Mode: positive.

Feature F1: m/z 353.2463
93.0705:36[C7H9+] 105.0690:57[C8H9+] 107.0862:34 119.0861:95[C9H11+] 121.1014:38[C9H13+] 131.0829:35 133.1007:79[C10H13+] 143.0838:34 145.1004:100[C11H13+] 147.1164:87[C11H15+] 157.0987:40 159.1166:66[C12H15+ (loss of C12H18O2)] 161.1322:42[C12H17+ (loss of C12H16O2)] 169.1020:33 173.1323:62[C13H17+ (loss of C11H16O2)] 183.1146:43 185.1321:62[C14H17+ (loss of C10H16O2)] 199.1469:72[C15H19+ (loss of C9H14O2)] 211.1470:58[C16H19+ (loss of C8H14O2)] 213.1644:86 227.1429:38[C16H19O+ (loss of C8H14O)] 227.1792:66[C17H23+ (loss of C7H10O2)] 229.1581:56[C16H21O+ (loss of C8H12O)] 239.1779:43[C18H23+ (loss of C6H10O2)] 247.1700:38 254.2006:59 259.1662:34 353.2474:73[precursor]
-> The ion is C24H33O2+. Estimated probability 1.00. It comes off at 311 s.

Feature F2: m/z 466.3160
133.1004:7[C10H13+] 147.1170:5[C11H15+] 157.0993:6 158.0804:17[C7H12NO3+] 159.1161:9[C12H15+] 185.1322:6[C14H17+] 199.1482:11[C15H19+] 209.1326:15[C16H17+] 211.1460:8 213.1629:18[C16H21+] 223.1448:6 225.1628:7[C17H21+] 227.1422:20[C16H19O+] 227.1791:8[C17H23+] 229.1578:5[C16H21O+] 241.1934:7[C18H25+] 243.1748:6 295.2399:6 299.1386:18 300.1421:6 319.2412:32[C24H31+ (loss of C2H13NO6)] 320.2445:10 337.2520:67[C24H33O+ (loss of C2H11NO5)] 338.2562:21 412.2840:100[C26H38NO3+ (loss of 3 H2O)] 413.2878:29 414.2890:5 430.2942:9
-> Formula C26H43NO6, ion [M+H]+. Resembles glycocholic acid (CC(CCC(O)=NCC(=O)O)C1CCC2C3C(O)CC4CC(O)CCC4(C)C3CC(O)C12C) but not peak for peak; possibly an isomer. The isomer glycohyocholic acid (CC(CCC(=O)NCC(=O)O)C1CCC2C3C(O)C(O)C4CC(O)CCC4(C)C3CCC12C) fits about as well. It comes off at 286 s.

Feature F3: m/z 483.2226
151.0747:100[C9H11O2+] 152.0781:11 175.0747:12[C11H11O2+] 191.1058:19[C12H15O2+] 217.0853:7[C13H13O3+] 271.1685:6[C18H23O2+] 289.1794:14[C18H25O3+ (loss of C6H10O7)]
-> Likely formula C24H34O10 ([M+H]+, ion C24H35O10+). Estimated probability 0.92. It comes off at 273 s.

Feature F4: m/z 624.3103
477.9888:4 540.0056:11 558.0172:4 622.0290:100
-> No annotation. It comes off at 272 s.

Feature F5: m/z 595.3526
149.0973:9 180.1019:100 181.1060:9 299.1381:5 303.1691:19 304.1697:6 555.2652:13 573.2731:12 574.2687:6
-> Unassigned. It comes off at 327 s.

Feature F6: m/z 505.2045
151.0747:20[C9H11O2+] 199.0200:6[C6H8NaO6+] 329.1716:100[C18H26NaO4+ (loss of C6H8O6)] 330.1744:21 363.1479:12 364.1536:5 505.2028:47[precursor]
-> Likely formula C24H34O10 ([M+Na]+, ion C24H34NaO10+). Estimated probability 0.95. It comes off at 274 s.

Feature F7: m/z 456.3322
81.0696:4[C6H9+] 85.0287:24[C4H5O2+] 93.0707:3 95.0859:3[C7H11+] 97.1011:3[C7H13+] 107.0860:2[C8H11+] 109.1015:4[C8H13+] 119.0855:2[C9H11+] 121.1012:10[C9H13+] 133.1002:3[C10H13+] 135.1162:11[C10H15+] 137.0959:2[C9H13O+] 144.1014:9[C7H14NO2+] 145.1015:3[C11H13+] 147.1167:5[C11H15+] 149.1340:4 151.1107:2[C10H15O+] 161.1347:3 165.1261:4[C11H17O+] 249.2218:3 259.2057:7 277.2152:22[C18H29O2+ (loss of C7H17NO4)] 278.2171:4 361.2368:7[C22H33O4+ (loss of C3H13NO2)] 362.2401:2 379.2476:9[C22H35O5+ (loss of C3H11NO)] 380.2499:2 456.3322:100[precursor]
-> Level 3: CAR 18:2;O2 | C25H45NO6 | [M+H]+. It comes off at 330 s.

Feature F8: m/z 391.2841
95.0862:11 105.0695:11[C8H9+] 107.0862:16 109.1007:12[C8H13+] 119.0850:18[C9H11+] 121.1003:15[C9H13+] 133.1015:32[C10H13+] 135.1167:29[C10H15+] 145.1007:24[C11H13+] 147.1161:41[C11H15+] 149.1328:16[C11H17+] 157.1027:11 159.1163:69[C12H15+] 161.1323:34[C12H17+] 173.1321:24[C13H17+] 175.1470:11[C13H19+] 177.1281:16 185.1305:12 187.1472:12[C14H19+] 195.1395:15 199.1488:17 207.1371:10[C13H19O2+ (loss of C11H20O2)] 213.1635:17[C16H21+ (loss of C8H18O4)] 254.2003:14 255.2072:11 337.2523:21[C24H33O+ (loss of 3 H2O)] 355.2633:100[C24H35O2+ (loss of 2 H2O)] 356.2650:29
-> Likely formula C24H38O4 ([M+H]+, ion C24H39O4+). Estimated probability 0.81. It comes off at 288 s.
Possible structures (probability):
- CC(CCC(=O)O)C1CCC2C3CC(=O)C4CC(O)CCC4(C)C3CCC12C as [M+H]+ 16%
- 3beta,7beta-Dihydroxychol-5-en-24-oic Acid, CC(CCC(=O)O)C1CCC2C3C(O)C=C4CC(O)CCC4(C)C3CCC12C as [M+H]+ 6%
- Muricholic acid, CC(CCC(=O)O)C1CCC2C3C(O)C(O)C4CC(O)CCC4(C)C3CCC12C as [M+H-H2O]+ 4%
- 12alpha-hydroxy-3-oxo-5beta-cholan-24-oate, CC(CCC(=O)O)C1CCC2C3CCC4CC(=O)CCC4(C)C3CC(O)C12C as [M+H]+ 4%
- other 70%

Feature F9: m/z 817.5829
159.1164:6[C12H15+] 337.2524:14[C24H33O+] 355.2631:100[C24H35O2+] 356.2664:27 373.2735:79[C24H37O3+] 374.2771:23 391.2842:25[C24H39O4+] 392.2879:7
-> The ion is C48H81O10+. Estimated probability 1.00. It comes off at 297 s.
Possible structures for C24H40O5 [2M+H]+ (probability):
- cholic acid, CC(CCC(=O)O)C1CCC2C3C(O)CC4CC(O)CCC4(C)C3CC(O)C12C 30%
- other 70%

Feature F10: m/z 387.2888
95.0847:15[C7H11+] 105.0699:18[C8H9+] 107.0848:16[C8H11+] 115.0755:15[C6H11O2+ from *C(C)CCC(=O)OC] 119.0864:20 131.0859:15[C10H11+] 133.1007:15[C10H13+] 145.1006:17[C11H13+] 147.1158:18[C11H15+] 157.1019:24 159.1161:30[C12H15+] 161.1309:15[C12H17+] 171.1180:16 183.1185:13 185.1315:25[C14H17+] 199.1476:35[C15H19+ (loss of C10H20O3)] 209.1320:17[C16H17+ (loss of C9H22O3)] 213.1635:35[C16H21+ (loss of C9H18O3)] 227.1421:26[C16H19O+ (loss of C9H20O2)] 227.1788:24[C17H23+ (loss of C8H16O3)] 239.1799:20 254.2027:16[C19H26+•] 259.1685:17[C17H23O2+ (loss of C8H16O)] 287.1991:14[C19H27O2+ (loss of C6H12O)] 319.2438:15 337.2552:14 369.2785:100[C25H37O2+ (loss of H2O)] 370.2802:22
-> Best structure, with high confidence: Cholic Acid, Methyl Ester, COC(=O)CCC(C)C1CCC2C3C(O)CC4CC(O)CCC4(C)C3CC(O)C12C (C25H42O5, [M+H-2H2O]+). Estimated probability 0.91. It comes off at 358 s.
Possible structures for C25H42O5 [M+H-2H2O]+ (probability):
- Cholic Acid, Methyl Ester, COC(=O)CCC(C)C1CCC2C3C(O)CC4CC(O)CCC4(C)C3CC(O)C12C 91%
- other 9%

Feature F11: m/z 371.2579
107.0858:6[C8H11+] 119.0845:8[C9H11+] 133.1000:6[C10H13+] 145.1009:16[C11H13+] 147.1154:7[C11H15+] 157.1010:8[C12H13+] 159.1158:15[C12H15+] 171.1160:7[C13H15+] 173.1325:8[C13H17+ (loss of C11H18O3)] 183.1152:7 185.1321:7[C14H17+ (loss of C10H18O3)] 197.1316:8[C15H17+ (loss of C9H18O3)] 199.1476:7[C15H19+ (loss of C9H16O3)] 211.1488:10 225.1614:6 227.1425:7[C16H19O+ (loss of C8H16O2)] 237.1638:7[C18H21+ (loss of C6H14O3)] 241.1591:5 245.1529:8[C16H21O2+ (loss of C8H14O)] 252.1874:7 255.1734:6[C18H23O+ (loss of C6H12O2)] 259.1679:14[C17H23O2+ (loss of C7H12O)] 265.1947:6[C20H25+ (loss of C4H10O3)] 283.2048:6[C20H27O+ (loss of C4H8O2)] 335.2364:11[C24H31O+ (loss of 2 H2O)] 353.2473:43[C24H33O2+ (loss of H2O)] 354.2504:8 371.2583:100[precursor]
-> The ion is C24H35O3+. Estimated probability 1.00. It comes off at 310 s.

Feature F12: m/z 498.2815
81.0698:6[C6H9+] 95.0841:5 98.9824:10 155.0099:16[C3H8O5P+] 173.0207:10[C3H10O6P+] 313.2728:100[C19H37O3+ (loss of C3H8NO6P)] 314.2787:20 315.2806:6 326.2706:16
-> The ion is C22H45NO9P+. Likely class: Glycerophospholipids. Estimated probability 1.00. It comes off at 381 s.

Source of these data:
Sample origin: Mus musculus
Acquired on: impact
Study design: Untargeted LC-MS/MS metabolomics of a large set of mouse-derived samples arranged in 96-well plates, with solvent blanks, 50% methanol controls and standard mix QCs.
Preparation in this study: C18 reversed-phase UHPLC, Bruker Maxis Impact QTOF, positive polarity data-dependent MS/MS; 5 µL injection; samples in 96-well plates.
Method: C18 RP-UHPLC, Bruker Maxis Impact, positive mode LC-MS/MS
